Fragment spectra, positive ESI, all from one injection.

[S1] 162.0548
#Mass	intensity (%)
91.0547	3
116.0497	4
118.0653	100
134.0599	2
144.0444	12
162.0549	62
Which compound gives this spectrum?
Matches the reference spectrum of Indole-3-carboxylic acid. Formula C9H7NO2, ion [M+H]+, structure O=C(O)c1c[nH]c2ccccc12. Isomers are not excluded. Class: Indoles and derivatives. Eluted at 733 s.
Peak assignments: 162.0549: C9H8NO2+ precursor | 144.0444: C9H6NO+ | 134.0599: C8H8NO+ | 118.0653: C8H8N+ | 116.0497: C8H6N+ | 91.0547: C7H7+

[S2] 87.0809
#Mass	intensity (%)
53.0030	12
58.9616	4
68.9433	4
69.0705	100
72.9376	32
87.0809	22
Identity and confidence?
The ion is C5H11O+. Eluted at 736 s.
Peak assignments: 87.0809: C5H11O+ precursor | 69.0705: C5H9+
Possible structures for C5H10O [M+H]+ (probability): Cyclopentanol, OC1CCCC1, p=0.18 | 2-methyl-3-buten-2-ol, C=CC(C)(C)O, p=0.05 | 2-Methyltetrahydrofuran, CC1CCCO1, p=0.05 | 3-Methyl-3-buten-2-ol, (R)-, C=C(C)C(C)O, p=0.03 | none of these, p=0.69

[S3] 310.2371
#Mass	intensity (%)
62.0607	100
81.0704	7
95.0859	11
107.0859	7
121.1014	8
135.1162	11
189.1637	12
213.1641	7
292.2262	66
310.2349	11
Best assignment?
The ion is C18H32NO3+. Eluted at 737 s.
Peak assignments: 310.2349: C18H32NO3+ precursor | 213.1641: C16H21+ | 189.1637: C14H21+ | 121.1014: C9H13+ | 107.0859: C8H11+ | 95.0859: C7H11+ | 81.0704: C6H9+ | 62.0607: C2H8NO+

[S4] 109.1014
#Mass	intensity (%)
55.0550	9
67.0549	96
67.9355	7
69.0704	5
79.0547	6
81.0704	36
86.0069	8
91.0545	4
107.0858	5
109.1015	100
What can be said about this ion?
The ion is C8H13+. Eluted at 739 s.
Peak assignments: 109.1015: C8H13+ precursor | 81.0704: C6H9+ | 79.0547: C6H7+ | 69.0704: C5H9+ | 67.0549: C5H7+ | 55.0550: C4H7+

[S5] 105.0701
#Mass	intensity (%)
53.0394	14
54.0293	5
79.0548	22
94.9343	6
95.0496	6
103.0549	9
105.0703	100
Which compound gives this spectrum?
The ion is C8H9+. Eluted at 740 s.
Peak assignments: 105.0703: C8H9+ precursor | 79.0548: C6H7+ | 53.0394: C4H5+

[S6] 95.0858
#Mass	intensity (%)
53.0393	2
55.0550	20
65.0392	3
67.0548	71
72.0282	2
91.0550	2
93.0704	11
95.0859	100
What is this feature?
The ion is C7H11+. Eluted at 742 s.
Peak assignments: 95.0859: C7H11+ precursor | 67.0548: C5H7+ | 55.0550: C4H7+

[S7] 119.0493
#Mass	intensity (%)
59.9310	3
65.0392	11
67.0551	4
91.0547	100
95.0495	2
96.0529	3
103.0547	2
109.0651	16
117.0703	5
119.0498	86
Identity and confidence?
The ion is C8H7O+. Eluted at 745 s.
Peak assignments: 119.0498: C8H7O+ precursor | 91.0547: C7H7+ | 65.0392: C5H5+

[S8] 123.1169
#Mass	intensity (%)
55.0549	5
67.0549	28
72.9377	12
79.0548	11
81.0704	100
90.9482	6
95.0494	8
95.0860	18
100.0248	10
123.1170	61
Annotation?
The ion is C9H15+. Eluted at 745 s.
Peak assignments: 123.1170: C9H15+ precursor | 95.0860: C7H11+ | 81.0704: C6H9+ | 79.0548: C6H7+ | 67.0549: C5H7+ | 55.0549: C4H7+

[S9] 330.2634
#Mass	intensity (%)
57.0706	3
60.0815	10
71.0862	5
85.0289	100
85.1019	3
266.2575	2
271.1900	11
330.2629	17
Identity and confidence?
acylcarnitine; CAR 11:0; C18H35NO4; [M+H]+. Eluted at 747 s.
Peak assignments: 330.2629: C18H36NO4+ precursor | 85.0289: C4H5O2+ | 71.0862: C5H11+ | 60.0815: C3H10N+

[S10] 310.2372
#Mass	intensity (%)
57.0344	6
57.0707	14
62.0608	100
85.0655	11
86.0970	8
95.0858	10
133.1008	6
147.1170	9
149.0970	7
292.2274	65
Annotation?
The ion is C18H32NO3+. Eluted at 747 s.
Peak assignments: 292.2274: C18H30NO2+ | 149.0970: C10H13O+ | 147.1170: C11H15+ | 133.1008: C10H13+ | 95.0858: C7H11+ | 86.0970: C5H12N+ | 85.0655: C5H9O+ | 62.0608: C2H8NO+ | 57.0707: C4H9+ | 57.0344: C3H5O+

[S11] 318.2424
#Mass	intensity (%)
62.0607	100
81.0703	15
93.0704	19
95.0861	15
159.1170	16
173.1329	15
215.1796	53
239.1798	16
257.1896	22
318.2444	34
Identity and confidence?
Lipid: NAE 18:5 (C20H31NO2, [M+H]+). Double-bond position and branching are not determined. Eluted at 749 s.
Peak assignments: 318.2444: C20H32NO2+ precursor | 239.1798: C18H23+ | 215.1796: C16H23+ | 173.1329: C13H17+ | 159.1170: C12H15+ | 95.0861: C7H11+ | 93.0704: C7H9+ | 81.0703: C6H9+ | 62.0607: C2H8NO+

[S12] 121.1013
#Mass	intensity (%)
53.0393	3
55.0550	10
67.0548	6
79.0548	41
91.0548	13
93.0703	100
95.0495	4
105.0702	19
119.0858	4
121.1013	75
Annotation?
The ion is C9H13+. Eluted at 750 s.
Peak assignments: 121.1013: C9H13+ precursor | 105.0702: C8H9+ | 93.0703: C7H9+ | 91.0548: C7H7+ | 79.0548: C6H7+ | 67.0548: C5H7+ | 55.0550: C4H7+

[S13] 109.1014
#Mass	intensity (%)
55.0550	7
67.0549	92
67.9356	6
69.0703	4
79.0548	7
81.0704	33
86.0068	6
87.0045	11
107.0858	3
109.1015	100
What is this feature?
The ion is C8H13+. Eluted at 750 s.
Peak assignments: 109.1015: C8H13+ precursor | 81.0704: C6H9+ | 79.0548: C6H7+ | 67.0549: C5H7+ | 55.0550: C4H7+

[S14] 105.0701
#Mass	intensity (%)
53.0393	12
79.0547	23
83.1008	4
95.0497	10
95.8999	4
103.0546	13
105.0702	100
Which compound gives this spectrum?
The ion is C8H9+. Eluted at 754 s.
Peak assignments: 105.0702: C8H9+ precursor | 79.0547: C6H7+ | 53.0393: C4H5+

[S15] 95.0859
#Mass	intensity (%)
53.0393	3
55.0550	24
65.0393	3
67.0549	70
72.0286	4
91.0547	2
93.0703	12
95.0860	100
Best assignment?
The ion is C7H11+. Eluted at 755 s.
Peak assignments: 95.0860: C7H11+ precursor | 67.0549: C5H7+ | 65.0393: C5H5+ | 55.0550: C4H7+ | 53.0393: C4H5+
Possible structures for C7H12O [M+H-H2O]+ (probability): 2E,4Z-Heptadien-1-ol, CCC=CC=CCO, p=0.13 | none of these, p=0.87

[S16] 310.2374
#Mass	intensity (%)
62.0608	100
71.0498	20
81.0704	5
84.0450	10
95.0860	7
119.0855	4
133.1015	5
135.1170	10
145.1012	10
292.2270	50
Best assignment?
The ion is C18H32NO3+. Eluted at 759 s.
Peak assignments: 292.2270: C18H30NO2+ | 145.1012: C11H13+ | 135.1170: C10H15+ | 133.1015: C10H13+ | 119.0855: C9H11+ | 95.0860: C7H11+ | 84.0450: C4H6NO+ | 81.0704: C6H9+ | 71.0498: C4H7O+ | 62.0608: C2H8NO+

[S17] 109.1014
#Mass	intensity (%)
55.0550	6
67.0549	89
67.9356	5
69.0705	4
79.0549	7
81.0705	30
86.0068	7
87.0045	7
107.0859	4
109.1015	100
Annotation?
The ion is C8H13+. Eluted at 761 s.
Peak assignments: 109.1015: C8H13+ precursor | 81.0705: C6H9+ | 79.0549: C6H7+ | 69.0705: C5H9+ | 67.0549: C5H7+ | 55.0550: C4H7+

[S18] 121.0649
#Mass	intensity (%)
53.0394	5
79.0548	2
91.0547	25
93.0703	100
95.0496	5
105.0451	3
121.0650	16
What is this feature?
The ion is C8H9O+. Class: Benzene and substituted derivatives. Eluted at 761 s.
Peak assignments: 121.0650: C8H9O+ precursor | 95.0496: C6H7O+ | 93.0703: C7H9+ | 91.0547: C7H7+ | 53.0394: C4H5+

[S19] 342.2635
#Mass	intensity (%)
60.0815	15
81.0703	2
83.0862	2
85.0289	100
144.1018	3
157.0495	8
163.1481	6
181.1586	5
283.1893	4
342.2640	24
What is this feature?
The ion is C19H36NO4+. Class: Fatty Acyls. Eluted at 764 s.
Peak assignments: 342.2640: C19H36NO4+ precursor | 181.1586: C12H21O+ | 163.1481: C12H19+ | 157.0495: C7H9O4+ | 85.0289: C4H5O2+ | 60.0815: C3H10N+

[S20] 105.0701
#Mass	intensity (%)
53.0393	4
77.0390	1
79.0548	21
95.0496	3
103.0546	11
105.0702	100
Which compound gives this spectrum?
The ion is C8H9+. Eluted at 764 s.
Peak assignments: 105.0702: C8H9+ precursor | 79.0548: C6H7+ | 77.0390: C6H5+ | 53.0393: C4H5+

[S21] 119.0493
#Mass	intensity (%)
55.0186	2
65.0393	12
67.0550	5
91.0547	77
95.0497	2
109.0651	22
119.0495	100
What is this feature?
The ion is C8H7O+. Eluted at 765 s.
Peak assignments: 119.0495: C8H7O+ precursor | 91.0547: C7H7+ | 65.0393: C5H5+

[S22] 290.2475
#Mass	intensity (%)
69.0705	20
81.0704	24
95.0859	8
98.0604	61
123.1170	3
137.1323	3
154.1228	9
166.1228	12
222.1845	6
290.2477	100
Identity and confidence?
The ion is C19H32NO+. Class: Prenol lipids. Eluted at 765 s.
Peak assignments: 290.2477: C19H32NO+ precursor | 166.1228: C10H16NO+ | 154.1228: C9H16NO+ | 137.1323: C10H17+ | 123.1170: C9H15+ | 98.0604: C5H8NO+ | 95.0859: C7H11+ | 81.0704: C6H9+ | 69.0705: C5H9+
Possible structures for C19H31NO [M+H]+ (probability): CC(C)=CCCC(C)=CCCC(C)=CCN1CCCC1=O, p=0.18 | none of these, p=0.82

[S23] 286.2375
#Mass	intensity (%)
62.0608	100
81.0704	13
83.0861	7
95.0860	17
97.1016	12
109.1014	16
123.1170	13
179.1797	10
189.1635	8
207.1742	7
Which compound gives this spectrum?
Ion C16H32NO3+, likely [M+H]+ of C16H31NO3; structure open. Class: Organonitrogen compounds. Eluted at 766 s.
Peak assignments: 207.1742: C14H23O+ | 189.1635: C14H21+ | 179.1797: C13H23+ | 123.1170: C9H15+ | 109.1014: C8H13+ | 97.1016: C7H13+ | 95.0860: C7H11+ | 83.0861: C6H11+ | 81.0704: C6H9+ | 62.0608: C2H8NO+

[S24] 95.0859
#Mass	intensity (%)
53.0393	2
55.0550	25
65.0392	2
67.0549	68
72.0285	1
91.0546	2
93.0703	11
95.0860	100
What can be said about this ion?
The ion is C7H11+. Eluted at 769 s.
Peak assignments: 95.0860: C7H11+ precursor | 67.0549: C5H7+ | 55.0550: C4H7+
Possible structures for C7H12O [M+H-H2O]+ (probability): 2E,4Z-Heptadien-1-ol, CCC=CC=CCO, p=0.13 | none of these, p=0.87

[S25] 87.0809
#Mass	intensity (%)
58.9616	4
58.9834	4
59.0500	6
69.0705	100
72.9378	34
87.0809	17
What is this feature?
The ion is C5H11O+. Eluted at 775 s.
Peak assignments: 87.0809: C5H11O+ precursor | 69.0705: C5H9+ | 59.0500: C3H7O+
Possible structures for C5H10O [M+H]+ (probability): Cyclopentanol, OC1CCCC1, p=0.18 | 2-methyl-3-buten-2-ol, C=CC(C)(C)O, p=0.05 | 2-Methyltetrahydrofuran, CC1CCCO1, p=0.05 | 3-Methyl-3-buten-2-ol, (R)-, C=C(C)C(C)O, p=0.03 | none of these, p=0.69

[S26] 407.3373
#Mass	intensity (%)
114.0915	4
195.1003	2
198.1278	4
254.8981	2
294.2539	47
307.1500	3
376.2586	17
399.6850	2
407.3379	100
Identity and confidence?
Unknown. Eluted at 778 s.

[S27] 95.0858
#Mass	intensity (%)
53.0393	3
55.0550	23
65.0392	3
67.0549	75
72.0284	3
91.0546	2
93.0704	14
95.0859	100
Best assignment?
The ion is C7H11+. Eluted at 780 s.
Peak assignments: 95.0859: C7H11+ precursor | 67.0549: C5H7+ | 55.0550: C4H7+ | 53.0393: C4H5+

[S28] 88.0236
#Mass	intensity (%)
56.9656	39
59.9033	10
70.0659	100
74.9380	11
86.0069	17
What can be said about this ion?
Not annotated. Eluted at 781 s.

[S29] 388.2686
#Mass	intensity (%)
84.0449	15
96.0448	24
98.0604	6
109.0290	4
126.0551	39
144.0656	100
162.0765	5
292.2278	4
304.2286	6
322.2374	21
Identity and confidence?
The ion is C20H38NO6+. Eluted at 782 s.
Peak assignments: 304.2286: C19H30NO2+ | 292.2278: C18H30NO2+ | 162.0765: C6H12NO4+ | 144.0656: C6H10NO3+ | 126.0551: C6H8NO2+ | 109.0290: C6H5O2+ | 98.0604: C5H8NO+ | 96.0448: C5H6NO+ | 84.0449: C4H6NO+

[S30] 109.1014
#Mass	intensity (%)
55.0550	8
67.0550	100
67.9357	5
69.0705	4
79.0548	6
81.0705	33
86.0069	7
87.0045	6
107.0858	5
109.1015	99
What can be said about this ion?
The ion is C8H13+. Eluted at 783 s.
Peak assignments: 109.1015: C8H13+ precursor | 81.0705: C6H9+ | 79.0548: C6H7+ | 69.0705: C5H9+ | 67.0550: C5H7+ | 55.0550: C4H7+

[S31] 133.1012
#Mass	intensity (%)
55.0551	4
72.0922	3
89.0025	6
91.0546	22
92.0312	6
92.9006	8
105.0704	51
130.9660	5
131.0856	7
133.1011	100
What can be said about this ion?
The ion is C10H13+. Eluted at 784 s.
Peak assignments: 133.1011: C10H13+ precursor | 105.0704: C8H9+ | 91.0546: C7H7+ | 55.0551: C4H7+

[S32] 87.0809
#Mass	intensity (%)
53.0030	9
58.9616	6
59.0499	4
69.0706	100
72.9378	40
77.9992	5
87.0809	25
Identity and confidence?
The ion is C5H11O+. Eluted at 788 s.
Peak assignments: 87.0809: C5H11O+ precursor | 69.0706: C5H9+
Possible structures for C5H10O [M+H]+ (probability): Cyclopentanol, OC1CCCC1, p=0.18 | 2-methyl-3-buten-2-ol, C=CC(C)(C)O, p=0.05 | 2-Methyltetrahydrofuran, CC1CCCO1, p=0.05 | 3-Methyl-3-buten-2-ol, (R)-, C=C(C)C(C)O, p=0.03 | none of these, p=0.69

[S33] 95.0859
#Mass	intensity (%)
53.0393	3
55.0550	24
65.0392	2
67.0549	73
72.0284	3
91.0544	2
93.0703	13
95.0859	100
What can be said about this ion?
The ion is C7H11+. Eluted at 791 s.
Peak assignments: 95.0859: C7H11+ precursor | 67.0549: C5H7+ | 55.0550: C4H7+ | 53.0393: C4H5+
Possible structures for C7H12O [M+H-H2O]+ (probability): 2E,4Z-Heptadien-1-ol, CCC=CC=CCO, p=0.13 | none of these, p=0.87

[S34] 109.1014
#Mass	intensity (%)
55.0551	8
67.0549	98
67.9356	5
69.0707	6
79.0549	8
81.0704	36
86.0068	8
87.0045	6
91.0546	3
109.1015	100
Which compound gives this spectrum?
The ion is C8H13+. Eluted at 793 s.
Peak assignments: 109.1015: C8H13+ precursor | 81.0704: C6H9+ | 79.0549: C6H7+ | 69.0707: C5H9+ | 67.0549: C5H7+ | 55.0551: C4H7+

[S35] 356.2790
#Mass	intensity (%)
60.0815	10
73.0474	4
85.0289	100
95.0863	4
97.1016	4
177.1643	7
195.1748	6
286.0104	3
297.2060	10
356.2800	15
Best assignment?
Level 3: CAR 13:1 | C20H37NO4 | [M+H]+. The chain is known only by its carbons and double bonds. Eluted at 794 s.
Peak assignments: 356.2800: C20H38NO4+ precursor | 297.2060: C17H29O4+ | 195.1748: C13H23O+ | 177.1643: C13H21+ | 85.0289: C4H5O2+ | 60.0815: C3H10N+

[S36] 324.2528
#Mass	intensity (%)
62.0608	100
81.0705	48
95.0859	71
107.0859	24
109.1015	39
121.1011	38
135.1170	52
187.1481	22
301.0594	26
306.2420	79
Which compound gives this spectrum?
The ion is C19H34NO3+. Eluted at 796 s.
Peak assignments: 135.1170: C10H15+ | 121.1011: C9H13+ | 109.1015: C8H13+ | 107.0859: C8H11+ | 95.0859: C7H11+ | 81.0705: C6H9+ | 62.0608: C2H8NO+

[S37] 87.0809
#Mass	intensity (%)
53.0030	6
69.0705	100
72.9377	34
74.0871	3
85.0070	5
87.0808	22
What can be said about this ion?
The ion is C5H11O+. Eluted at 800 s.
Peak assignments: 87.0808: C5H11O+ precursor | 69.0705: C5H9+
Possible structures for C5H10O [M+H]+ (probability): Cyclopentanol, OC1CCCC1, p=0.18 | 2-methyl-3-buten-2-ol, C=CC(C)(C)O, p=0.05 | 2-Methyltetrahydrofuran, CC1CCCO1, p=0.05 | 3-Methyl-3-buten-2-ol, (R)-, C=C(C)C(C)O, p=0.03 | none of these, p=0.69

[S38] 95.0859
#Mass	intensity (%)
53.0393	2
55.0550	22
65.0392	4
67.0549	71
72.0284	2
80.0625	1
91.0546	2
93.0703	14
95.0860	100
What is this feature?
The ion is C7H11+. Eluted at 802 s.
Peak assignments: 95.0860: C7H11+ precursor | 67.0549: C5H7+ | 65.0392: C5H5+ | 55.0550: C4H7+
Possible structures for C7H12O [M+H-H2O]+ (probability): 2E,4Z-Heptadien-1-ol, CCC=CC=CCO, p=0.13 | none of these, p=0.87

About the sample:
Organism or sample type: Caenorhabditis elegans
Acquired on: Q Exactive HF
Study design: Comparative metabolomics of C. elegans mutants lacking lysosome-related organelles (glo-1) or carboxylesterases (cest genes) against wild type, to find which modular ascarosides and glucosides depend on them. Worm body (endo) and spent medium (exo) extracts were analysed.
Genotype: wild type (N2)
Method: MS2 acquisition: top5
Material: spent medium (exo-metabolome)
Data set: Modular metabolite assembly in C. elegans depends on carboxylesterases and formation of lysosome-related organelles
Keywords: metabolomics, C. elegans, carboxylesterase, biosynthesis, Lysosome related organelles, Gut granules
